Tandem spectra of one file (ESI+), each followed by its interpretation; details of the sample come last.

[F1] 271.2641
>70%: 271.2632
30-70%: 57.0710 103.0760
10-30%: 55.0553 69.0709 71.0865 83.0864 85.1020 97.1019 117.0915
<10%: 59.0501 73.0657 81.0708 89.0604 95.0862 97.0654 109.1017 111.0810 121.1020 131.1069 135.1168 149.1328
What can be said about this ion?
Likely formula C17H34O2 ([M+H]+, ion C17H35O2+). Elutes at 11.8 min.
Chance of each structure for C17H34O2 [M+H]+: 0.38 Methyl hexadecanoate, CCCCCCCCCCCCCCCC(=O)OC; 0.62 other

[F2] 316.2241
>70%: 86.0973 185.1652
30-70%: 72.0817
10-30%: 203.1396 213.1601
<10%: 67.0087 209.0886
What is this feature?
Fragments: 185.1652 C10H21N2O+, 86.0973 C5H12N+. Likely formula C15H29N3O4 ([M+H]+, ion C15H30N3O4+). Elutes at 11.8 min.

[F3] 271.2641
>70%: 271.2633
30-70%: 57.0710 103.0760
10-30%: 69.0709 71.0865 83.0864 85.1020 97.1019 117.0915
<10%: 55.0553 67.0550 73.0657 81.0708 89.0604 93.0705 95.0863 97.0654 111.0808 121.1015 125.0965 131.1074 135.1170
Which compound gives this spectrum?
Fragment formulas: 103.0760 C5H11O2+, 57.0710 C4H9+. Likely formula C17H34O2 ([M+H]+, ion C17H35O2+). Elutes at 11.7 min.
Chance of each structure for C17H34O2 [M+H]+: 0.38 Methyl hexadecanoate, CCCCCCCCCCCCCCCC(=O)OC; 0.62 other

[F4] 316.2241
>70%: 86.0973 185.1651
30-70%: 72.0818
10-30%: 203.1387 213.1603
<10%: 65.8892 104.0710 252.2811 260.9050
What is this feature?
Fragments: 213.1603 C11H21N2O2+, 185.1651 C10H21N2O+, 104.0710 C4H10NO2+, 86.0973 C5H12N+, 72.0818 C4H10N+. Likely formula C15H29N3O4 ([M+H]+, ion C15H30N3O4+). Likely class: Polypeptides. Elutes at 11.7 min.

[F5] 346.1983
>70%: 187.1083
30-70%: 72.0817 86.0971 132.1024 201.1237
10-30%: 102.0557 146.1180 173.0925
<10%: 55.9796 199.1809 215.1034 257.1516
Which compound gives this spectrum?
Peaks explained: 201.1237 C9H17N2O3+, 187.1083 C8H15N2O3+, 86.0971 C5H12N+. Likely formula C15H27N3O6 ([M+H]+, ion C15H28N3O6+). Elutes at 11.8 min.

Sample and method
Organism or sample type: Streptomyces coelicolor
Instrument: Diones UltiMate 3000
Preparation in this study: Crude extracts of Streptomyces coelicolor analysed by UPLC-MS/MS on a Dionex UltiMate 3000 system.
Data set: Streptomyces data August 2019
